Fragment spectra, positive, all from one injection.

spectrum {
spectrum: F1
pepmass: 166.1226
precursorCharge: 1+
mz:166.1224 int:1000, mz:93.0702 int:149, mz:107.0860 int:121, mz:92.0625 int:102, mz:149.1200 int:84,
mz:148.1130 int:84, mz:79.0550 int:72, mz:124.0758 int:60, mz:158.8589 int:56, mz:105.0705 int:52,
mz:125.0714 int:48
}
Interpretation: The ion is C10H16NO+. (p = 1.00). It comes off at 5 s.
Assigned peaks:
- 166.1224 precursor
- 149.1200 C10H15N+•
- 148.1130 C10H14N+ (loss of H2O)
- 124.0758 C7H10NO+ (loss of C3H6)
- 107.0860 C8H11+ (loss of C2H5NO)
- 105.0705 C8H9+ (loss of C2H7NO)
- 93.0702 C7H9+ (loss of C3H7NO)
- 92.0625 C7H8+•
- 79.0550 C6H7+ (loss of C4H9NO)

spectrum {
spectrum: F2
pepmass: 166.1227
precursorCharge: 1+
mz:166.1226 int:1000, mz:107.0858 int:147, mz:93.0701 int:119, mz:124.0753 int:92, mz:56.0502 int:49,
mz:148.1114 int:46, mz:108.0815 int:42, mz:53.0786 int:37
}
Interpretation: The ion is C10H16NO+. (p = 1.00). It comes off at 31 s.
Assigned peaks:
- 166.1226 precursor
- 148.1114 C10H14N+ (loss of H2O)
- 124.0753 C7H10NO+ (loss of C3H6)
- 108.0815 C7H10N+ (loss of C3H6O)
- 107.0858 C8H11+ (loss of C2H5NO)
- 93.0701 C7H9+ (loss of C3H7NO)
- 56.0502 C3H6N+

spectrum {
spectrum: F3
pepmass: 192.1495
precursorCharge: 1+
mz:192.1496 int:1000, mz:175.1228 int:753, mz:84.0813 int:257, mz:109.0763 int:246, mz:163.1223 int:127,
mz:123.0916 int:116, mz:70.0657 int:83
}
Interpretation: C11H18N3+; most likely C11H17N3 as [M+H]+. No structure assigned. (p = 0.99). It comes off at 62 s.
Assigned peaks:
- 192.1496 precursor
- 175.1228 C11H15N2+ (loss of NH3)
- 163.1223 C10H15N2+ (loss of CH3N)
- 123.0916 C7H11N2+ (loss of C4H7N)
- 109.0763 C6H9N2+ (loss of C5H9N)
- 84.0813 C5H10N+
- 70.0657 C4H8N+

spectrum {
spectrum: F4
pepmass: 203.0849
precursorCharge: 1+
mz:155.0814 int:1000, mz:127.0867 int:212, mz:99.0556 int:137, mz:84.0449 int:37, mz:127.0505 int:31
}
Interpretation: The ion is C8H15N2O2S+. (p = 0.99). It comes off at 66 s.
Assigned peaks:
- 155.0814 C7H11N2O2+ (loss of CH4S)
- 127.0867 C6H11N2O+ (loss of C2H4OS)
- 99.0556 C4H7N2O+

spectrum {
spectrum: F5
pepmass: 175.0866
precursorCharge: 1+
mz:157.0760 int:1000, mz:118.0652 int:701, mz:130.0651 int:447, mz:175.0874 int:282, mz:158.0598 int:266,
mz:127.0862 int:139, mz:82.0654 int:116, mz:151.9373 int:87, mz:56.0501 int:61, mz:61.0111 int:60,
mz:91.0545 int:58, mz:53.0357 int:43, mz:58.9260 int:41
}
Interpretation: C10H11N2O+; most likely C10H10N2O as [M+H]+. No structure assigned. (p = 0.98). It comes off at 68 s.
Assigned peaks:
- 175.0874 precursor
- 158.0598 C10H8NO+ (loss of NH3)
- 157.0760 C10H9N2+ (loss of H2O)
- 130.0651 C9H8N+ (loss of CH3NO)
- 118.0652 C8H8N+ (loss of C2H3NO)
- 91.0545 C7H7+ (loss of C3H4N2O)
- 82.0654 C5H8N+ (loss of C5H3NO)
- 56.0501 C3H6N+
Candidates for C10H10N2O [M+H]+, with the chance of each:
- 2-amino-1-(1H-indol-3-yl)ethanone, NCC(=O)c1c[nH]c2ccccc12: 0.33
- not listed: 0.67

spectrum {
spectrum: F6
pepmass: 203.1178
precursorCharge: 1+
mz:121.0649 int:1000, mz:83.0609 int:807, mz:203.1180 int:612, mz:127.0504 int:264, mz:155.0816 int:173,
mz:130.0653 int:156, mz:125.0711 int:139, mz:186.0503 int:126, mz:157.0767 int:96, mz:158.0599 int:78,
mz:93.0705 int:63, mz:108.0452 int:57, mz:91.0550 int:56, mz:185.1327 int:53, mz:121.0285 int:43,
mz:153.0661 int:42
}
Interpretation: The ion is C12H15N2O+. (p = 0.98). It comes off at 80 s.
Assigned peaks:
- 203.1180 precursor
- 158.0599 C10H8NO+ (loss of C2H7N)
- 157.0767 C10H9N2+ (loss of C2H6O)
- 130.0653 C9H8N+ (loss of C3H7NO)
- 125.0711 C6H9N2O+ (loss of C6H6)
- 121.0649 C8H9O+ (loss of C4H6N2)
- 108.0452 C6H6NO+ (loss of C6H9N)
- 93.0705 C7H9+
- 91.0550 C7H7+
- 83.0609 C4H7N2+

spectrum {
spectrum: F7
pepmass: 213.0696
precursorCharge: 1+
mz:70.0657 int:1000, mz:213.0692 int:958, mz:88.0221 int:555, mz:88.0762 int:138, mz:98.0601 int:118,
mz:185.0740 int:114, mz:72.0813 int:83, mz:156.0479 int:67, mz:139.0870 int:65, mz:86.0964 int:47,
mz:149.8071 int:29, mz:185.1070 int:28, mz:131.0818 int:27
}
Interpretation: C9H13N2O2S+; most likely C9H12N2O2S as [M+H]+. No structure assigned. Class: Carboxylic acids and derivatives. (p = 0.92). It comes off at 83 s.
Assigned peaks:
- 213.0692 precursor
- 185.0740 C8H13N2OS+ (loss of CO)
- 156.0479 C7H10NOS+ (loss of C2H3NO)
- 139.0870 C7H11N2O+ (loss of C2H2OS)
- 98.0601 C5H8NO+
- 88.0762 C4H10NO+
- 88.0221 C3H6NS+
- 72.0813 C4H10N+
- 70.0657 C4H8N+
Candidates, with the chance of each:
- 5-thia-1,7-diazatricyclo[7.3.0.03,7]dodecane-2,8-dione, O=C1C2CSCN2C(=O)C2CCCN12 as [M+H]+: 0.45
- C=CCC1N=C(O)C2CSCN2C1=O as [M+H]+ (in silico): 0.04
- O=C(O)C1CCCN1C(=O)C1CSCN1 as [M+H-H2O]+: 0.04
- not listed: 0.47

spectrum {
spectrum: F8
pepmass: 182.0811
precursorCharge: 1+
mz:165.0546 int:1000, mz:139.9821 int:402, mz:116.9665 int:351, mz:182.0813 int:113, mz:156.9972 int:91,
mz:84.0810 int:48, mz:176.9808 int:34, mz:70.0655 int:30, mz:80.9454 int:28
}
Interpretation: The ion is C9H12NO3+. (p = 0.98). It comes off at 92 s.
Assigned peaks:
- 182.0813 precursor
- 165.0546 C9H9O3+ (loss of NH3)
- 84.0810 C5H10N+ (loss of C4H2O3)

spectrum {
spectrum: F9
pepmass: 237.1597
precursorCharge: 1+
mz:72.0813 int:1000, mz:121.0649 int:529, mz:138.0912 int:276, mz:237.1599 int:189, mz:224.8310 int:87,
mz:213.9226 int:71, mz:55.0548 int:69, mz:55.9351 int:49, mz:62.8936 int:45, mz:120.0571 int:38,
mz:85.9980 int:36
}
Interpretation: C13H21N2O2+; most likely C13H20N2O2 as [M+H]+. No structure assigned. Class: Carboxylic acids and derivatives. (p = 1.00). It comes off at 103 s.
Assigned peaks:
- 237.1599 precursor
- 138.0912 C8H12NO+ (loss of C5H9NO)
- 121.0649 C8H9O+
- 72.0813 C4H10N+
- 55.0548 C4H7+
Candidates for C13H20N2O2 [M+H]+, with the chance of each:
- 2-amino-N-[2-(4-hydroxyphenyl)ethyl]-3-methylbutanamide, CC(C)C(N)C(=O)NCCc1ccc(O)cc1 (in silico): 0.20
- not listed: 0.80

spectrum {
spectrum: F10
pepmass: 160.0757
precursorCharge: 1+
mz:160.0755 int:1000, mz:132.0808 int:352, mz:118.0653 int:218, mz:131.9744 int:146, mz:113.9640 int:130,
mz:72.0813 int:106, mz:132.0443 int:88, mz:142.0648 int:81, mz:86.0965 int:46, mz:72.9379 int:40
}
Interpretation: The ion is C10H10NO+. (p = 1.00). It comes off at 106 s.
Assigned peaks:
- 160.0755 precursor
- 142.0648 C10H8N+ (loss of H2O)
- 132.0808 C9H10N+ (loss of CO)
- 132.0443 C8H6NO+ (loss of C2H4)
- 118.0653 C8H8N+ (loss of C2H2O)
Candidates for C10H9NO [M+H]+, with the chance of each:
- Indole-3-acetaldehyde, O=CCc1c[nH]c2ccccc12: 0.39
- not listed: 0.61

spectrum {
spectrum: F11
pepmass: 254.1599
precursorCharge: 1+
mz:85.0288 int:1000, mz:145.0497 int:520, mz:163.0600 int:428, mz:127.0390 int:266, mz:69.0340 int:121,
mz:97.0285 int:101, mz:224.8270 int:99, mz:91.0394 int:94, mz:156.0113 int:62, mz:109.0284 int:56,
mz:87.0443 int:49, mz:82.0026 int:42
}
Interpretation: C10H24NO6+; most likely C10H20O6 as [M+NH4]+. No structure assigned. (p = 0.98). It comes off at 108 s.
Assigned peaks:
- 127.0390 C6H7O3+
- 109.0284 C6H5O2+
- 97.0285 C5H5O2+
- 91.0394 C3H7O3+
- 87.0443 C4H7O2+
- 85.0288 C4H5O2+
- 69.0340 C4H5O+
Candidates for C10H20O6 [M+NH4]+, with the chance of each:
- Butyl-a-glucopyranoside, CCCCOC1OC(CO)C(O)C(O)C1O: 0.29
- 2-butan-2-yloxy-6-(hydroxymethyl)oxane-3,4,5-triol, CCC(C)OC1OC(CO)C(O)C(O)C1O: 0.09
- 2-(hydroxymethyl)-6-(2-methylpropoxy)oxane-3,4,5-triol, CC(C)COC1OC(CO)C(O)C(O)C1O: 0.07
- n-butyl-beta-d-fructopyranoside, CCCCOC1(CO)OCC(O)C(O)C1O: 0.03
- not listed: 0.52

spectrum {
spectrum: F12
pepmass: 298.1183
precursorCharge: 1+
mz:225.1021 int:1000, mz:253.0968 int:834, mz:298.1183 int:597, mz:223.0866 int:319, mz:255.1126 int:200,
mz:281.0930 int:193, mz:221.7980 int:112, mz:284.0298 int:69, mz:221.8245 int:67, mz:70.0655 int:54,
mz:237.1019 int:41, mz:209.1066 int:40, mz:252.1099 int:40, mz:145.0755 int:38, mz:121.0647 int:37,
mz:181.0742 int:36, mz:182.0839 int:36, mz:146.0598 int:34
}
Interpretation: C16H16N3O3+; most likely C16H15N3O3 as [M+H]+. No structure assigned. (p = 0.91). It comes off at 122 s.
Assigned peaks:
- 298.1183 precursor
- 281.0930 C16H13N2O3+ (loss of NH3)
- 255.1126 C15H15N2O2+ (loss of HNCO)
- 253.0968 C15H13N2O2+ (loss of CH3NO)
- 237.1019 C15H13N2O+ (loss of CH3NO2)
- 225.1021 C14H13N2O+ (loss of C2H3NO2)
- 223.0866 C14H11N2O+ (loss of C2H5NO2)
- 70.0655 C4H8N+

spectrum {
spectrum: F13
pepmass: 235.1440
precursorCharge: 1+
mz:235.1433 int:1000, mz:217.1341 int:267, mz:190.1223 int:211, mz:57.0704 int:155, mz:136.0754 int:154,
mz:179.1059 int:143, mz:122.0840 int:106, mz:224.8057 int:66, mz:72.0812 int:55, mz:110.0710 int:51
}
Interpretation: The ion is C13H19N2O2+. (p = 0.97). It comes off at 122 s.
Assigned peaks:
- 235.1433 precursor
- 217.1341 C13H17N2O+ (loss of H2O)
- 190.1223 C12H16NO+ (loss of CH3NO)
- 179.1059 C11H15O2+ (loss of C2H4N2)
- 136.0754 C8H10NO+ (loss of C5H9NO)
- 122.0840 C7H10N2+•
- 72.0812 C4H10N+
- 57.0704 C4H9+

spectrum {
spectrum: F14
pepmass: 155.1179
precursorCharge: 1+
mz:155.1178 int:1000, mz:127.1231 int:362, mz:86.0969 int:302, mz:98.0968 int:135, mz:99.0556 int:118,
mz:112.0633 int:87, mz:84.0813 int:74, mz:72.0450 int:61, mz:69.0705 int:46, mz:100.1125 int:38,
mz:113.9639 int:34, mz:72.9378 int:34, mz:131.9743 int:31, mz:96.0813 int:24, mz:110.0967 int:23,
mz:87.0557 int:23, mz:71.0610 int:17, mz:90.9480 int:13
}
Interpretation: The ion is C8H15N2O+. (p = 1.00). It comes off at 124 s.
Assigned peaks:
- 155.1178 precursor
- 127.1231 C7H15N2+ (loss of CO)
- 110.0967 C7H12N+ (loss of CH3NO)
- 100.1125 C6H14N+ (loss of C2HNO)
- 99.0556 C4H7N2O+ (loss of C4H8)
- 98.0968 C6H12N+ (loss of C2H3NO)
- 96.0813 C6H10N+ (loss of C2H5NO)
- 87.0557 C3H7N2O+ (loss of C5H8)
- 86.0969 C5H12N+ (loss of C3H3NO)
- 84.0813 C5H10N+ (loss of C3H5NO)
- 72.0450 C3H6NO+ (loss of C5H9N)
- 71.0610 C3H7N2+ (loss of C5H8O)
- 69.0705 C5H9+ (loss of C3H6N2O)

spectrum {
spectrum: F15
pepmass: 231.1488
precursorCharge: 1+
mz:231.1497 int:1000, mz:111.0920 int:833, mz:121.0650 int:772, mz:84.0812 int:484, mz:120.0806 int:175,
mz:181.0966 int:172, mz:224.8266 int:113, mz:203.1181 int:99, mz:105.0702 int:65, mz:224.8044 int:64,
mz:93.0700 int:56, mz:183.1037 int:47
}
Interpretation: The ion is C14H19N2O+. (p = 0.99). It comes off at 129 s.
Assigned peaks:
- 231.1497 precursor
- 203.1181 C12H15N2O+ (loss of C2H4)
- 121.0650 C8H9O+
- 120.0806 C8H10N+
- 111.0920 C6H11N2+
- 105.0702 C8H9+
- 93.0700 C7H9+
- 84.0812 C5H10N+
Candidates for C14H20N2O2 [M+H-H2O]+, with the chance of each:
- N-[2-(4-hydroxyphenyl)ethyl]piperidine-2-carboxamide, O=C(NCCc1ccc(O)cc1)C1CCCCN1: 0.24
- O=C(NC1CCCc2occc21)C1CCCCN1: 0.07
- not listed: 0.69

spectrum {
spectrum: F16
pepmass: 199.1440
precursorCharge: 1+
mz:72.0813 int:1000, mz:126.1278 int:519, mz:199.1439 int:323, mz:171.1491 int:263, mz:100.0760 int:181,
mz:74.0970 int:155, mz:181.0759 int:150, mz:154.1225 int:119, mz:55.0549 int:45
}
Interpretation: The ion is C10H19N2O2+. Class: Carboxylic acids and derivatives. (p = 1.00). It comes off at 133 s.
Assigned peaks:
- 199.1439 precursor
- 171.1491 C9H19N2O+ (loss of CO)
- 154.1225 C9H16NO+ (loss of CH3NO)
- 126.1278 C8H16N+ (loss of C2H3NO2)
- 100.0760 C5H10NO+ (loss of C5H9NO)
- 74.0970 C4H12N+
- 72.0813 C4H10N+
- 55.0549 C4H7+

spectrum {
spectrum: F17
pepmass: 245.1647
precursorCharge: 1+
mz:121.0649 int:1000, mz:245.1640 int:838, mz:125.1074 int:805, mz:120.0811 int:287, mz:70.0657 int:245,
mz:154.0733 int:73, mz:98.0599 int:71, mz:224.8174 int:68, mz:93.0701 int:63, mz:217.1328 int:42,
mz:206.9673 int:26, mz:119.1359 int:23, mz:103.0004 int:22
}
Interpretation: Level 4: C15H21N2O+. It comes off at 138 s.
Assigned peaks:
- 245.1640 precursor
- 125.1074 C7H13N2+
- 121.0649 C8H9O+
- 120.0811 C8H10N+
- 98.0599 C5H8NO+
- 93.0701 C7H9+
- 70.0657 C4H8N+

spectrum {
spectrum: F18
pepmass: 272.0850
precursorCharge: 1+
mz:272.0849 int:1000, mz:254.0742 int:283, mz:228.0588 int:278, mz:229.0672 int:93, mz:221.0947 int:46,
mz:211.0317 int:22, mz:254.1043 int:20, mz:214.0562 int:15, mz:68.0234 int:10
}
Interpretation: C14H14N3OS+; most likely C14H13N3OS as [M+H]+. No structure assigned. (p = 0.81). It comes off at 146 s.
Assigned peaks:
- 272.0849 precursor
- 254.0742 C14H12N3S+ (loss of H2O)
- 229.0672 C12H11N3S+•
- 228.0588 C12H10N3S+ (loss of C2H4O)
- 221.0947 C14H11N3+•

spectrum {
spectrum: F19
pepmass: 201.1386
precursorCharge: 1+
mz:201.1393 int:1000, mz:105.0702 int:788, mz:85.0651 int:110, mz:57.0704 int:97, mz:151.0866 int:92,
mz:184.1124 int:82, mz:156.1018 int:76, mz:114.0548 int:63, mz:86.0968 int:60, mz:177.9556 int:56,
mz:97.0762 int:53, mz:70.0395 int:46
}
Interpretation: The ion is C13H17N2+. (p = 0.98). It comes off at 151 s.
Assigned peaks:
- 201.1393 precursor
- 184.1124 C13H14N+ (loss of NH3)
- 105.0702 C8H9+ (loss of C5H8N2)
- 97.0762 C5H9N2+
- 86.0968 C5H12N+
- 57.0704 C4H9+

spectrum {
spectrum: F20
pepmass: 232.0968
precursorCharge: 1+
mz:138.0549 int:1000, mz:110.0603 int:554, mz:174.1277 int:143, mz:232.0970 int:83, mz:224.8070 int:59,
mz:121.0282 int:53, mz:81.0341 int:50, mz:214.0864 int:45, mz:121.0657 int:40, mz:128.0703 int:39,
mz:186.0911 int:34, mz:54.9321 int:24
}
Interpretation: C13H14NO3+; most likely C13H13NO3 as [M+H]+. No structure assigned. (p = 0.76). It comes off at 152 s.
Assigned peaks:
- 232.0970 precursor
- 214.0864 C13H12NO2+ (loss of H2O)
- 138.0549 C7H8NO2+ (loss of C6H6O)
- 121.0282 C7H5O2+
- 110.0603 C6H8NO+
- 81.0341 C5H5O+
Candidates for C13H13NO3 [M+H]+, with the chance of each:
- C#CCCC(=O)NCC(=O)Oc1ccccc1 (in silico): 0.13
- O=C1NCCC=C1CC(=O)c1ccc(O)cc1: 0.12
- not listed: 0.75

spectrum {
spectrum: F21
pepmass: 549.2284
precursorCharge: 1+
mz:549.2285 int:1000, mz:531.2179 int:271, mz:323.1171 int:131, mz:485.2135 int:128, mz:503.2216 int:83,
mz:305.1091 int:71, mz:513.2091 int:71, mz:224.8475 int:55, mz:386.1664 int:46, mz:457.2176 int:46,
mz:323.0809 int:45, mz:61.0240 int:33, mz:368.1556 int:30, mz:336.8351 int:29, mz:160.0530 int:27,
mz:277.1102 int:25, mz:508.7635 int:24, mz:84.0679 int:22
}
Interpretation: Best formula C23H27F3N10O3 as [M+H]+; not identified further. It comes off at 157 s.
Assigned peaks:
- 549.2285 precursor
- 531.2179 C23H26F3N10O2+ (loss of H2O)
- 513.2091 C23H24F3N10O+ (loss of 2 H2O)
- 503.2216 C22H27F2N9O3+•
- 485.2135 C22H24F3N10+ (loss of CH2O2 + H2O)
- 368.1556 C14H17F3N9+

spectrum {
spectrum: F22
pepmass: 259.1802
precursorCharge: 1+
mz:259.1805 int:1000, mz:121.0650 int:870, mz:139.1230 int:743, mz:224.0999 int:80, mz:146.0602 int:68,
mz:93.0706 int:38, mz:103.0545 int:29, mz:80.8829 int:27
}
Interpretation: The ion is C16H23N2O+. (p = 0.98). It comes off at 158 s.
Assigned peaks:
- 259.1805 precursor
- 146.0602 C9H8NO+
- 139.1230 C8H15N2+
- 121.0650 C8H9O+
- 93.0706 C7H9+

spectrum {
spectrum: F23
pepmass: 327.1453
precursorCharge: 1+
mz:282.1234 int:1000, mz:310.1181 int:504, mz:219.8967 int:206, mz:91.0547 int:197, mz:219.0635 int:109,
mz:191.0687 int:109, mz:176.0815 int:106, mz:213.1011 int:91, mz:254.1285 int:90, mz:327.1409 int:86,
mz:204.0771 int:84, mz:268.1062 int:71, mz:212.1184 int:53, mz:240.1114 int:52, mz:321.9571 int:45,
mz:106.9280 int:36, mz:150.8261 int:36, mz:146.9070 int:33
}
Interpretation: C17H19N4O3+; most likely C17H18N4O3 as [M+H]+. No structure assigned. (p = 0.96). It comes off at 158 s.
Assigned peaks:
- 310.1181 C17H16N3O3+ (loss of NH3)
- 282.1234 C16H16N3O2+ (loss of CH3NO)
- 254.1285 C15H16N3O+ (loss of C2H3NO2)
- 219.0635 C10H9N3O3+•
- 212.1184 C13H14N3+
- 204.0771 C10H10N3O2+
- 191.0687 C9H9N3O2+•
- 176.0815 C9H10N3O+
- 91.0547 C7H7+

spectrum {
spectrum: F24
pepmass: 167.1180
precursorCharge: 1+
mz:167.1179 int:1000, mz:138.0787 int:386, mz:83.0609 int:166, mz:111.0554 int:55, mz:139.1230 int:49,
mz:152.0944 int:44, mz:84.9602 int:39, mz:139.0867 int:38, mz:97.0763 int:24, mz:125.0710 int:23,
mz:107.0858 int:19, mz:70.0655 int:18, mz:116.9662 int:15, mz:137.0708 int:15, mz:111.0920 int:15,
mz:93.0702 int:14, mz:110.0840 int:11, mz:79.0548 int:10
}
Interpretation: C9H15N2O+; most likely C9H14N2O as [M+H]+. No structure assigned. (p = 0.93). It comes off at 159 s.
Assigned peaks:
- 167.1179 precursor
- 152.0944 C8H12N2O+•
- 139.1230 C8H15N2+ (loss of CO)
- 139.0867 C7H11N2O+ (loss of C2H4)
- 138.0787 C7H10N2O+•
- 125.0710 C6H9N2O+ (loss of C3H6)
- 111.0554 C5H7N2O+ (loss of C4H8)
- 107.0858 C8H11+ (loss of CH4N2O)
- 97.0763 C5H9N2+ (loss of C4H6O)
- 83.0609 C4H7N2+ (loss of C5H8O)
- 70.0655 C4H8N+ (loss of C5H7NO)
Candidates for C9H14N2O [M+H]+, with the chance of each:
- CCC(C)c1nccnc1OC: 0.25
- CCC(C)c1cnc(C)c(O)n1 (in silico): 0.03
- CCC(C)c1ncc(C)[nH]c1=O (in silico): 0.03
- not listed: 0.69

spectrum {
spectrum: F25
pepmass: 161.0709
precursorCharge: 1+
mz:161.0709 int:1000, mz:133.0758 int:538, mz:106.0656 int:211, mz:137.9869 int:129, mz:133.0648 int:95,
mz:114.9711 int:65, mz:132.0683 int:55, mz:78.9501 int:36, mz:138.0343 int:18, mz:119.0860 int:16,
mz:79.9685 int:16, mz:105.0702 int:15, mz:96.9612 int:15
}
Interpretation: C9H9N2O+; most likely C9H8N2O as [M+H]+. No structure assigned. (p = 0.95). It comes off at 161 s.
Assigned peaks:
- 161.0709 precursor
- 133.0758 C8H9N2+ (loss of CO)
- 132.0683 C8H8N2+•
- 106.0656 C7H8N+ (loss of C2HNO)
Candidates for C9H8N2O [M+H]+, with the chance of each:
- N-(1H-indol-3-yl)formamide, O=CNc1c[nH]c2ccccc12: 0.19
- 4-(1,3-oxazol-5-yl)aniline, Nc1ccc(-c2cnco2)cc1: 0.04
- not listed: 0.77

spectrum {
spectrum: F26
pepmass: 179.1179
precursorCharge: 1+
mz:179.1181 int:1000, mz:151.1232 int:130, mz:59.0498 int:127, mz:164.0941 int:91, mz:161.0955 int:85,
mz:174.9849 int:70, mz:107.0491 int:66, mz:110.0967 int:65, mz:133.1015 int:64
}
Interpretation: The ion is C10H15N2O+. (p = 0.97). It comes off at 168 s.
Assigned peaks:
- 179.1181 precursor
- 164.0941 C9H12N2O+•
- 151.1232 C9H15N2+ (loss of CO)
- 110.0967 C7H12N+ (loss of C3H3NO)
- 107.0491 C7H7O+ (loss of C3H8N2)
- 59.0498 C3H7O+

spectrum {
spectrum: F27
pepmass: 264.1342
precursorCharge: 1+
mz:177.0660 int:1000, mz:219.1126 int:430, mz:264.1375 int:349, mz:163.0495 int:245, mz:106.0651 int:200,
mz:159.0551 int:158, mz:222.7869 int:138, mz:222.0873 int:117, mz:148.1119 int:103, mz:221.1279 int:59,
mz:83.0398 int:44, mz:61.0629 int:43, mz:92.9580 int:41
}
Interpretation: Best ion formula, uncertain: C13H18N3O3+. (p = 0.76). It comes off at 170 s.
Assigned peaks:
- 264.1375 precursor
- 222.0873 C10H12N3O3+ (loss of C3H6)
- 221.1279 C12H17N2O2+ (loss of HNCO)
- 219.1126 C12H15N2O2+ (loss of CH3NO)
- 177.0660 C9H9N2O2+ (loss of C4H9NO)
- 163.0495 C8H7N2O2+
- 159.0551 C9H7N2O+
- 148.1119 C10H14N+
- 106.0651 C7H8N+

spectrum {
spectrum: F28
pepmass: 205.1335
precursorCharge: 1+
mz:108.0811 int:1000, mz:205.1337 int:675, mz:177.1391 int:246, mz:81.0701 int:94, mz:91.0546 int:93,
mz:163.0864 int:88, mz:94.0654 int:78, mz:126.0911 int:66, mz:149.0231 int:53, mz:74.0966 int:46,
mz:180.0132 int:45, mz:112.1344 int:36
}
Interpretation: The ion is C12H17N2O+. (p = 0.99). It comes off at 170 s.
Assigned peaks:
- 205.1337 precursor
- 177.1391 C11H17N2+ (loss of CO)
- 163.0864 C9H11N2O+ (loss of C3H6)
- 126.0911 C7H12NO+ (loss of C5H5N)
- 108.0811 C7H10N+ (loss of C5H7NO)
- 94.0654 C6H8N+
- 91.0546 C7H7+
- 81.0701 C6H9+
- 74.0966 C4H12N+

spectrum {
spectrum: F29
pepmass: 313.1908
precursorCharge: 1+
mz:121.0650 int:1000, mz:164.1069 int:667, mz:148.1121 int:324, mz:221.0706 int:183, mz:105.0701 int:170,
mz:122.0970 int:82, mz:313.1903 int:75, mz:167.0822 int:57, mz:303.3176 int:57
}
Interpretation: The ion is C19H25N2O2+. Class: Carboxylic acids and derivatives. (p = 1.00). It comes off at 171 s.
Assigned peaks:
- 313.1903 precursor
- 167.0822 C8H11N2O2+
- 164.1069 C10H14NO+
- 148.1121 C10H14N+
- 122.0970 C8H12N+
- 121.0650 C8H9O+
- 105.0701 C8H9+

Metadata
Sample origin: Escherichia coli
Instrument: Q Exactive HF
Preparation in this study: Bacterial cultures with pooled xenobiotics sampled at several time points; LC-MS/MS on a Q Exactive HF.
Run details: method: Q Exactive HF; time: time point 6
Dataset: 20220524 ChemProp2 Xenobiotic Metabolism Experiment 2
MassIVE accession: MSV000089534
